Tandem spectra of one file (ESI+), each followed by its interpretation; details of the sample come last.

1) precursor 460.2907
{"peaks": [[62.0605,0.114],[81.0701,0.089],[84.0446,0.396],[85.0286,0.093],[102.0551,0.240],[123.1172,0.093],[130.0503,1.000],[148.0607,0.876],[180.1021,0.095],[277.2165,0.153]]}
Main product ions: 277.2165 C18H29O2+, 148.0607 C5H10NO4+, 130.0503 C5H8NO3+, 102.0551 C4H8NO2+, 84.0446 C4H6NO+, 62.0605 C2H8NO+. Likely formula C23H41NO8 ([M+H]+, ion C23H42NO8+). Estimated probability 0.90. Observed at 3.5 min.

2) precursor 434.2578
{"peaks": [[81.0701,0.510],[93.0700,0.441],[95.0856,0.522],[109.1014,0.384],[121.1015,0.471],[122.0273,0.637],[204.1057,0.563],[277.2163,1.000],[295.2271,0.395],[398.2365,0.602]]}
Main product ions: 398.2365 C21H36NO4S+, 277.2163 C18H29O2+, 204.1057 C9H18NO2S+, 122.0273 C3H8NO2S+. Likely formula C21H39NO6S ([M+H]+, ion C21H40NO6S+). Estimated probability 0.94. Observed at 3.5 min.

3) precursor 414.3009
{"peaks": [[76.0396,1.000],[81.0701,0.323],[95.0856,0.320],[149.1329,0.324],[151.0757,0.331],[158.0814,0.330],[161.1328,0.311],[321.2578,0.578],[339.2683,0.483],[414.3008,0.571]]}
Peaks explained: 321.2578 C24H33+, 76.0396 C2H6NO2+. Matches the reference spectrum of Glycoursodeoxycholic acid. Formula C26H43NO5, ion [M+H-2H2O]+, structure CC(CCC(=O)NCC(=O)O)C1CCC2C3C(O)CC4CC(O)CCC4(C)C3CCC12C. Alternative with the same formula: glycodeoxycholic acid (CC(CCC(=O)NCC(=O)O)C1CCC2C3CCC4CC(O)CCC4(C)C3CC(O)C12C). Observed at 3.6 min.

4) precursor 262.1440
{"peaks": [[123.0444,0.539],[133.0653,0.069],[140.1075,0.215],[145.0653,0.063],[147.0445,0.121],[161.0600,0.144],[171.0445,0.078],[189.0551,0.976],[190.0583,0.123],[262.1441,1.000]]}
Peaks explained: 189.0551 C11H9O3+, 161.0600 C10H9O2+, 140.1075 C8H14NO+, 123.0444 C7H7O2+. Likely formula C15H19NO3 ([M+H]+, ion C15H20NO3+). Class: Phenols. Estimated probability 0.97. Observed at 3.6 min.
Structure candidates for C15H19NO3 [M+H]+, most likely first: 0.20 CC(C)CNC(=O)C=CC=Cc1ccc(O)c(O)c1 (in silico); 0.80 other

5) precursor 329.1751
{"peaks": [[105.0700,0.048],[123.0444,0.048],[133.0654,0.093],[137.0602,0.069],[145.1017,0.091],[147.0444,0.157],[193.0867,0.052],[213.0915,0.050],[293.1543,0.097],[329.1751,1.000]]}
Fragment formulas: 293.1543 C20H21O2+, 147.0444 C9H7O2+, 145.1017 C11H13+, 133.0654 C9H9O+. Level 4: C20H25O4+. Observed at 3.6 min.

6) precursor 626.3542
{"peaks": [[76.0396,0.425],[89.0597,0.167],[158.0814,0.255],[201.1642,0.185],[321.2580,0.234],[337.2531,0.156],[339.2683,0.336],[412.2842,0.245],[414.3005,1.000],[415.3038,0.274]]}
Peaks explained: 414.3005 C26H40NO3+, 412.2842 C26H38NO3+, 339.2683 C24H35O+, 321.2580 C24H33+, 158.0814 C7H12NO3+, 76.0396 C2H6NO2+. Likely formula C32H51NO11 ([M+H]+, ion C32H52NO11+). Class: Steroids and steroid derivatives. Estimated probability 0.93. Observed at 3.6 min.
Structure candidates for C32H51NO11 [M+H]+, most likely first: 0.17 Glycochenodeoxycholic acid 3-glucuronide, CC(CCC(=O)NCC(=O)O)C1CCC2C3C(O)CC4CC(OC5OC(C(=O)O)C(O)C(O)C5O)CCC4(C)C3CCC12C; 0.12 CC(CCC(=O)NCC(=O)O)C1CCC2C3CCC4CC(OC5OC(C(=O)O)C(O)C(O)C5O)CCC4(C)C3CC(O)C12C (in silico); 0.71 other

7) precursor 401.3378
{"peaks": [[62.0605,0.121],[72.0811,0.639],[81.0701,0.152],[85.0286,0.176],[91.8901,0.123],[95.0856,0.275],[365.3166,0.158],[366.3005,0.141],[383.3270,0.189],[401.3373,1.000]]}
Likely formula C22H44N2O4 ([M+H]+, ion C22H45N2O4+). Estimated probability 0.89. Observed at 3.6 min.

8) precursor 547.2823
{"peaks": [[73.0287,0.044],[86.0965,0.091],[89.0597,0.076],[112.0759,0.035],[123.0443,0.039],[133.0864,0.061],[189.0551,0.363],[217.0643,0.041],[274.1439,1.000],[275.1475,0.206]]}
Fragments: 274.1439 C16H20NO3+, 189.0551 C11H9O3+, 86.0965 C5H12N+. The ion is C32H39N2O6+. Estimated probability 0.90. Observed at 3.7 min.

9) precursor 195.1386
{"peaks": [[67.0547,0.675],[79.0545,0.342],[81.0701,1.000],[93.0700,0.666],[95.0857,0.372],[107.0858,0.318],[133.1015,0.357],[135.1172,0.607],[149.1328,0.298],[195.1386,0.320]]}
Assigned ions: 81.0701 C6H9+, 67.0547 C5H7+. The ion is C12H19O2+. Estimated probability 1.00. Observed at 3.8 min.

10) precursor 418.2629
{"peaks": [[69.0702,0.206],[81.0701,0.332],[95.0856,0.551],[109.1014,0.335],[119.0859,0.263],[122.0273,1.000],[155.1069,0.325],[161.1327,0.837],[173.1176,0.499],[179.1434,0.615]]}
Main product ions: 179.1434 C12H19O+, 161.1327 C12H17+, 122.0273 C3H8NO2S+. Likely formula C21H39NO5S ([M+H]+, ion C21H40NO5S+). Estimated probability 0.96. Observed at 3.9 min.

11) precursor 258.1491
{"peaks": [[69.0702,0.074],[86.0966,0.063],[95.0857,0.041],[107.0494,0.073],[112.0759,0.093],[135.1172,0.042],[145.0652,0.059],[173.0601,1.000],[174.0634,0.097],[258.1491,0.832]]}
Fragments: 173.0601 C11H9O2+, 112.0759 C6H10NO+. The ion is C16H20NO2+. Class: Piperidines. Estimated probability 1.00. Observed at 4.0 min.

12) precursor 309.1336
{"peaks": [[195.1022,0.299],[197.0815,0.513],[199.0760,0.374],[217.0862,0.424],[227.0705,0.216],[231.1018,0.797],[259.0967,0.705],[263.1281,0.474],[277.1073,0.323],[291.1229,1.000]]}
Fragments: 291.1229 C16H19O5+, 259.0967 C15H15O4+, 231.1018 C14H15O3+. Likely formula C16H20O6 ([M+H]+, ion C16H21O6+). Estimated probability 0.95. Observed at 4.0 min.
Structure candidates for C16H20O6 [M+H]+, most likely first: 0.30 COC1=C(OC)C(=O)C(CCC2(C)CCC(=O)O2)=C(C)C1=O; 0.17 COC1=C(OC)C(=O)C(CC=C(C)CCC(=O)O)=C(C)C1=O; 0.09 COCC12C(=O)C(OC)=CC(=O)C1CC=C(C)C2CC(=O)O; 0.04 C=CCC1=C(C(C)(C)CC(=O)O)C(=O)C(OC)=C(OC)C1=O; 0.40 other

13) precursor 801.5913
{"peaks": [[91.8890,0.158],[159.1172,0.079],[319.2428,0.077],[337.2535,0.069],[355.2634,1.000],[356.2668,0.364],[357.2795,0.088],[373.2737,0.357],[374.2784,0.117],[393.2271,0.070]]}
Unassigned. Observed at 4.3 min.

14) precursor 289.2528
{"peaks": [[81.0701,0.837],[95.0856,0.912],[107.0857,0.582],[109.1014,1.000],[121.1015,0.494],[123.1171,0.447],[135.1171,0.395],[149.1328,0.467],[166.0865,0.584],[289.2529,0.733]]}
The ion is C20H33O+. Estimated probability 1.00. Observed at 4.4 min.

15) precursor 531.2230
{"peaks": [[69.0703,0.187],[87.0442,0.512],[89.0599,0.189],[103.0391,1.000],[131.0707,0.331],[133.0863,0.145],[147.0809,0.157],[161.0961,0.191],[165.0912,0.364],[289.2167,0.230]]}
Fragments: 165.0912 C10H13O2+, 131.0707 C6H11O3+, 103.0391 C4H7O3+, 87.0442 C4H7O2+. Best ion formula, uncertain: C28H35O10+. Estimated probability 0.80. Observed at 4.5 min.

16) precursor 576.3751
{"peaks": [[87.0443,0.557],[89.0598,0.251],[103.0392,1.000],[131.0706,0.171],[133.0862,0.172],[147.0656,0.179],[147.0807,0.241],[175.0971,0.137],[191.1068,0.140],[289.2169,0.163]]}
Fragments: 103.0392 C4H7O3+, 87.0443 C4H7O2+. Likely formula C29H50O10 ([M+NH4]+, ion C29H54NO10+). Estimated probability 0.91. Observed at 4.5 min.

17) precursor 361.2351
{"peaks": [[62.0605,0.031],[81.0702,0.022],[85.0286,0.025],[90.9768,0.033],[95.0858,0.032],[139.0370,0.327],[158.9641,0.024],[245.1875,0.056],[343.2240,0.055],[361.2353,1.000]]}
Assigned ions: 343.2240 C20H32NaO3+, 245.1875 C15H26NaO+, 139.0370 C5H8NaO3+, 95.0858 C7H11+, 85.0286 C4H5O2+, 81.0702 C6H9+. Likely formula C20H34O4 ([M+Na]+, ion C20H34NaO4+). Estimated probability 0.92. Observed at 4.6 min.

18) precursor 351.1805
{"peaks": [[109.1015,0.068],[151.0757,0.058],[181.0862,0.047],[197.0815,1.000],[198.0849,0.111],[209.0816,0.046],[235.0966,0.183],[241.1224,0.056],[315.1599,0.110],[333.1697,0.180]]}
Assigned ions: 333.1697 C19H25O5+, 315.1599 C19H23O4+, 235.0966 C13H15O4+, 197.0815 C10H13O4+. Likely formula C19H26O6 ([M+H]+, ion C19H27O6+). Estimated probability 0.81. Observed at 4.7 min.

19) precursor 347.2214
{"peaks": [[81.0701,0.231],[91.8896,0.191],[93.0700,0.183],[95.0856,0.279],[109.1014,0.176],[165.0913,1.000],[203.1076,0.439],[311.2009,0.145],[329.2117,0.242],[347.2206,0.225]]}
The ion is C21H31O4+. Estimated probability 1.00. Observed at 4.7 min.

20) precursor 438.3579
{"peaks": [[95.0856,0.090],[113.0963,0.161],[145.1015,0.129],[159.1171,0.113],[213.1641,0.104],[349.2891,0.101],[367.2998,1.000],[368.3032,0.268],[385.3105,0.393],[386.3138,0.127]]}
Fragments: 385.3105 C26H41O2+, 367.2998 C26H39O+, 349.2891 C26H37+, 213.1641 C16H21+, 159.1171 C12H15+, 145.1015 C11H13+. Level 3: related to the [M+NH4]+ ion of trihydroxycholestanoic acid, CC(CCCC(C)C1CCC2C3C(O)CC4CC(O)CCC4(C)C3CC(O)C12C)C(=O)O, with -CH2O (-30.0106 Da). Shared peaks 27, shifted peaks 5. Likely C26H44O4, observed as [M+NH4]+. The link is tentative. Observed at 4.9 min.

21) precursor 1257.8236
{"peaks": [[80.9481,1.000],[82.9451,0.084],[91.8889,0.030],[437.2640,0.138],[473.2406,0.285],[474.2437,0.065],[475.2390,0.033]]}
Unknown. Observed at 4.9 min.

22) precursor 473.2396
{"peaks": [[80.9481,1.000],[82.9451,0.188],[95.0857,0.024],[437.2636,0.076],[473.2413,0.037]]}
No annotation. Observed at 5.0 min.

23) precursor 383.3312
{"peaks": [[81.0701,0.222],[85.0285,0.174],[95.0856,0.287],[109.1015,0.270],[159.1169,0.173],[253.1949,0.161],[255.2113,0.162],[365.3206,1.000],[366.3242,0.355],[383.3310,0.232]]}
The ion is C27H43O+. Estimated probability 1.00. Observed at 5.0 min.

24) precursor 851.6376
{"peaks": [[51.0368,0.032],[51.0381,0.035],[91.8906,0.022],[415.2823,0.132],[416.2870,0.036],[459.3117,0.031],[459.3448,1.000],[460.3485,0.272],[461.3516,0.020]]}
No annotation. Observed at 5.0 min.

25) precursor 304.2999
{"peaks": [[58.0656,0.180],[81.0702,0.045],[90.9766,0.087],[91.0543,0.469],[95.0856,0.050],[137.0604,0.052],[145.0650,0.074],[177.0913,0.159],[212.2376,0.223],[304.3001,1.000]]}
Fragment formulas: 212.2376 C14H30N+, 95.0856 C7H11+, 91.0543 C7H7+, 58.0656 C3H8N+. The ion is C21H38N+. Estimated probability 1.00. Observed at 5.0 min.

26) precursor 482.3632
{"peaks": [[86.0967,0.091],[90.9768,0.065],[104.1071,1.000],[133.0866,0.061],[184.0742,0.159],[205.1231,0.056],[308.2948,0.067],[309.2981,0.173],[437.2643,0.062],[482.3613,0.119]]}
Main product ions: 205.1231 C13H17O2+, 184.0742 C5H15NO4P+, 104.1071 C5H14NO+, 86.0967 C5H12N+. Likely formula C24H52NO6P ([M+H]+, ion C24H53NO6P+). Estimated probability 0.95. Observed at 5.4 min.

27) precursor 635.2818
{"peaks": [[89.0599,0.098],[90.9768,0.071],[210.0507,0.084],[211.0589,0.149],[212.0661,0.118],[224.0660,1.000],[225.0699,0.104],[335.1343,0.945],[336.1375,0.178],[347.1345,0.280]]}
Unassigned. Observed at 5.8 min.

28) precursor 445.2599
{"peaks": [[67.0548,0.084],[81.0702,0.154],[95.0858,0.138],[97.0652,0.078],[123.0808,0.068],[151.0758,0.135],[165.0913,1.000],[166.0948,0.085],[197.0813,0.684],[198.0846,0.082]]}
Peaks explained: 197.0813 C10H13O4+, 165.0913 C10H13O2+, 95.0858 C7H11+, 81.0702 C6H9+. The ion is C26H37O6+. Estimated probability 0.98. Observed at 5.9 min.

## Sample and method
Organism or sample type: Homo sapiens
Instrument: Q Exactive
Preparation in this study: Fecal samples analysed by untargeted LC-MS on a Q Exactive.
Clinical group: inflammatory bowel disease
Material: feces
Dataset: IBD Stool Samples Metabolomics
MassIVE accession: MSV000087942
